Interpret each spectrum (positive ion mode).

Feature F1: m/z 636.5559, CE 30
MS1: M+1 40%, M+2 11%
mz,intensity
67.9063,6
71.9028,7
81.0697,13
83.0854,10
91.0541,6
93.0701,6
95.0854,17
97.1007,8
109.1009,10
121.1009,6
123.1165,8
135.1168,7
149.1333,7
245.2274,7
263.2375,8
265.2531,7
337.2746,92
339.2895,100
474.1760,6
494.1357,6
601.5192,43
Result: DG 18:1_18:2, C39H70O5, [M+NH4]+; diacylglycerol by its class-specific fragments. RT = 16.0 min

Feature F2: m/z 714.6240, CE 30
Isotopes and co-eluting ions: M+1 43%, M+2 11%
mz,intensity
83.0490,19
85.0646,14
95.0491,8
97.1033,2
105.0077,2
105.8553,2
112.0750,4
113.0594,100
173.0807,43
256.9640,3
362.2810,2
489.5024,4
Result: Fragments: 173.0807 C8H13O4+, 113.0594 C6H9O2+, 85.0646 C5H9O+, 83.0490 C5H7O+. Best ion formula, uncertain: C42H84NO7+. RT = 16.0 min

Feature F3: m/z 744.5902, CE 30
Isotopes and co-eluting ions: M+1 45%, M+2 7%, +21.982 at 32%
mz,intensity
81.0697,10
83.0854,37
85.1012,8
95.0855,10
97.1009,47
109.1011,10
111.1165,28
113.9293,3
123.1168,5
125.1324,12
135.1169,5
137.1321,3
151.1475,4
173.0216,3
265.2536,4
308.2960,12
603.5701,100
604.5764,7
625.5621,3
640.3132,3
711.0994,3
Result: Ion formula C42H83NO7P+; adduct and structure open. RT = 16.0 min

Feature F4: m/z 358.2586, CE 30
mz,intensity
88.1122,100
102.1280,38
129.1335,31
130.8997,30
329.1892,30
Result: Ion formula C19H36NO5+; adduct and structure open. RT = 16.1 min

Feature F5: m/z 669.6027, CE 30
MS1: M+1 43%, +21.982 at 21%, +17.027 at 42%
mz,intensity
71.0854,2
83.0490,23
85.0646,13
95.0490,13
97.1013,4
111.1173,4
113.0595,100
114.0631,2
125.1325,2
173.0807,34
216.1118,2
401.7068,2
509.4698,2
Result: Likely formula C41H80O6 ([M+H]+, ion C41H81O6+). RT = 16.1 min

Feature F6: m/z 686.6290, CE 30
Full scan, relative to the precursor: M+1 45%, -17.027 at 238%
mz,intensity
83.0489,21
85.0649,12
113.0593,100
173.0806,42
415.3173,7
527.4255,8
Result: Best ion formula, uncertain: C41H84NO6+. Another ion of the same compound would help confirm this. RT = 16.1 min

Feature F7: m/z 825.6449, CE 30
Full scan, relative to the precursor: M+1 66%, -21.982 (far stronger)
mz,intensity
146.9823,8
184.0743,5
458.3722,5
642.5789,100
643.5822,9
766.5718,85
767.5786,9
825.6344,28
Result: Peaks explained: 766.5718 C42H82NNaO7P+, 642.5789 C40H77NNaO3+, 458.3722 C24H54NNaO3P+, 146.9823 C2H5NaO4P+. Lipid SM 40:1;O3 (C45H91N2O7P, [M+Na]+); chains and positions are not fixed. RT = 16.1 min

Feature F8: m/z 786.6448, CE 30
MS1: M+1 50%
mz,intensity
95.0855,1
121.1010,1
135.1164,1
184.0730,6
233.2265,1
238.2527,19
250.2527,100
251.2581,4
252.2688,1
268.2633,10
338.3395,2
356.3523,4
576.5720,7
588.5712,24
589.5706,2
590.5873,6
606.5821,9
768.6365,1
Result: Lipid HexCer 39:1;O3 (C45H87NO9, [M+H]+); chains and positions are not fixed. RT = 16.1 min

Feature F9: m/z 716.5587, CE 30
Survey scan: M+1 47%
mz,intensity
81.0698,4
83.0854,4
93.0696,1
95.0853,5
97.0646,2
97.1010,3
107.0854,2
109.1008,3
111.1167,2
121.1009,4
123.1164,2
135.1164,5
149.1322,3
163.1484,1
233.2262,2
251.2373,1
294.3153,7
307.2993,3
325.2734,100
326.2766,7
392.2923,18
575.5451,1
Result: Assigned ions: 392.2923 C20H43NO4P+, 325.2734 C20H37O3+, 294.3153 C20H40N+, 95.0853 C7H11+. Ion formula C40H79NO7P+; adduct and structure open. Class: Glycerophospholipids. RT = 16.1 min

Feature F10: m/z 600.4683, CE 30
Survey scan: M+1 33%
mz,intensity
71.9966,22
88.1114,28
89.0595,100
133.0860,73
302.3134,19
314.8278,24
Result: Fragments: 133.0860 C6H13O3+, 89.0595 C4H9O2+. Ion formula C30H66NO10+; adduct and structure open. RT = 16.1 min

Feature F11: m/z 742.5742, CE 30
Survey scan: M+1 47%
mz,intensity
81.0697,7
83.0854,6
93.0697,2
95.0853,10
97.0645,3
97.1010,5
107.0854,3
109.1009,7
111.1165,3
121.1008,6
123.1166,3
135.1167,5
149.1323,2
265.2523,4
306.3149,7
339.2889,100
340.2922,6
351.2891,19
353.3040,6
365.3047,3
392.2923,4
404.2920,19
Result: Best ion formula, uncertain: C42H81NO7P+. RT = 16.1 min

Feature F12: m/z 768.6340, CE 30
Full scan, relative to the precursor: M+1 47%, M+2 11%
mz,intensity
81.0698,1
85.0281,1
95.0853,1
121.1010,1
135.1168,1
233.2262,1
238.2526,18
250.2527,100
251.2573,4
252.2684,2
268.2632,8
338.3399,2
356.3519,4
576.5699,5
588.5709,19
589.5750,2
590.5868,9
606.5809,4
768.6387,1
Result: Likely formula C45H85NO8 ([M+H]+, ion C45H86NO8+). RT = 16.1 min

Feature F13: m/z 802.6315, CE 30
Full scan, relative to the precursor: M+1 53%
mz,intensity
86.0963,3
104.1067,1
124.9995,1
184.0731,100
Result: Lipid PC 37:1 (C45H88NO8P, [M+H]+); chains and positions are not fixed. RT = 16.2 min

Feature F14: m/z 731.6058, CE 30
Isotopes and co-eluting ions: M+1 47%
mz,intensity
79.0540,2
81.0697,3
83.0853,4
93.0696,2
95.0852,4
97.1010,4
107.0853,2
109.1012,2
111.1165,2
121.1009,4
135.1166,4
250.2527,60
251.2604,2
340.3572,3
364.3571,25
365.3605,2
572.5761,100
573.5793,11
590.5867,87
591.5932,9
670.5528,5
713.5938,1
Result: Ion formula C41H84N2O6P+; adduct and structure open. Class: Organic phosphoric acids and derivatives. RT = 16.3 min

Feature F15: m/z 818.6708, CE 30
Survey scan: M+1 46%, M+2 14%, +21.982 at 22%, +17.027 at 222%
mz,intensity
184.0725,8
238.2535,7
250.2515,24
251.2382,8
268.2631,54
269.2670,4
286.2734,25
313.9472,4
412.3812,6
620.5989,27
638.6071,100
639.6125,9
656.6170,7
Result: Lipid HexCer 40:0;O4 (C46H91NO10, [M+H]+); chains and positions are not fixed. RT = 16.3 min

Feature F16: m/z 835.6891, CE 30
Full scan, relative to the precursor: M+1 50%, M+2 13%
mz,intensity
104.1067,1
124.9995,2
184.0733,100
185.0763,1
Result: Ion formula C46H96N2O8P+; adduct and structure open. RT = 16.3 min

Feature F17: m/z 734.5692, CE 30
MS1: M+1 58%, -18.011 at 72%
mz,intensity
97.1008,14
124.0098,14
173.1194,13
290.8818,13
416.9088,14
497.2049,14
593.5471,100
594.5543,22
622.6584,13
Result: [M+H]+ of PE 35:0, C40H80NO8P (rule-based lipid annotation). Only the total of carbons and double bonds is known. RT = 16.4 min

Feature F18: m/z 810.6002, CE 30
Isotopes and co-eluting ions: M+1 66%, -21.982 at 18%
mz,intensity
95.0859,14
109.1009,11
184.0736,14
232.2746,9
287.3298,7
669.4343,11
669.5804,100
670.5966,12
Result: Main product ions: 669.5804 C44H77O4+, 95.0859 C7H11+. Ion formula C46H85NO8P+; adduct and structure open. Class: Glycerophospholipids. RT = 16.4 min

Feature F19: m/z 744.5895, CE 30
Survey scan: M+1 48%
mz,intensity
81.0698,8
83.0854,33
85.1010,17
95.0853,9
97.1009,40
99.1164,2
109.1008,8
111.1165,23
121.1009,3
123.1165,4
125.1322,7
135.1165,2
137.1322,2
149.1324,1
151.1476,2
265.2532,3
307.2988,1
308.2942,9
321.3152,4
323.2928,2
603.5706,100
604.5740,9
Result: Ion formula C42H83NO7P+; adduct and structure open. RT = 16.4 min

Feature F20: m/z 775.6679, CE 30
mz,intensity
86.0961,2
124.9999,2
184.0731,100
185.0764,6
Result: Likely formula C44H91N2O6P ([M+H]+, ion C44H92N2O6P+). RT = 16.5 min

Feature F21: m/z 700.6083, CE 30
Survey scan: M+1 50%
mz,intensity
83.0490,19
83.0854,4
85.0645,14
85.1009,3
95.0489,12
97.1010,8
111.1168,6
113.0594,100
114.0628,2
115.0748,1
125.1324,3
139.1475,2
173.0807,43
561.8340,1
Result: Ion formula C41H82NO7+; adduct and structure open. RT = 16.5 min

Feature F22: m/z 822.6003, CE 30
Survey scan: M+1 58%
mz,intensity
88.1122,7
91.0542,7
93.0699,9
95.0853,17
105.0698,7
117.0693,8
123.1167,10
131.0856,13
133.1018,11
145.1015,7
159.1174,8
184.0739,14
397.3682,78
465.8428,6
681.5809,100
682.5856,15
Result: Ion formula C47H85NO8P+; adduct and structure open. RT = 16.5 min

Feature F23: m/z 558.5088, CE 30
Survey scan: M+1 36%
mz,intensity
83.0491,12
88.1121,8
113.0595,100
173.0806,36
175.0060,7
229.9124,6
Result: Ion formula C33H68NO5+; adduct and structure open. RT = 16.6 min

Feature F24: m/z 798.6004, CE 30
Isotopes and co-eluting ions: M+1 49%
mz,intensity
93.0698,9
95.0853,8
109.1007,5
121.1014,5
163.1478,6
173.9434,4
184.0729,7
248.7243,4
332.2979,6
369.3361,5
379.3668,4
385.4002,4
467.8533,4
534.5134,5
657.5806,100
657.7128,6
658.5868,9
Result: Fragment formulas: 657.5806 C43H77O4+, 95.0853 C7H11+, 93.0698 C7H9+. Ion formula C45H85NO8P+; adduct and structure open. Class: Glycerophospholipids. RT = 16.6 min

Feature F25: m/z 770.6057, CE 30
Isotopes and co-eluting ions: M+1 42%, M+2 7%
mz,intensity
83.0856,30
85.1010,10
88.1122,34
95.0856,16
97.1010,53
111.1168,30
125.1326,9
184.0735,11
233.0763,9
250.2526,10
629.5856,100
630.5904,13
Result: Ion formula C44H85NO7P+; adduct and structure open. RT = 16.6 min

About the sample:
Organism: Caenorhabditis elegans
MS platform: Thermo Orbitrap ID-X Tribrid
Time: day 1 adult
Medium: NGM plates with OP50, 51 mM NaCl
Material: whole worms (day 1 adults)
Method: positive mode lipidomics, C18
Genotype: osm-8(dr170) mutant
Run details: sample source: C.Elegans tissue
Data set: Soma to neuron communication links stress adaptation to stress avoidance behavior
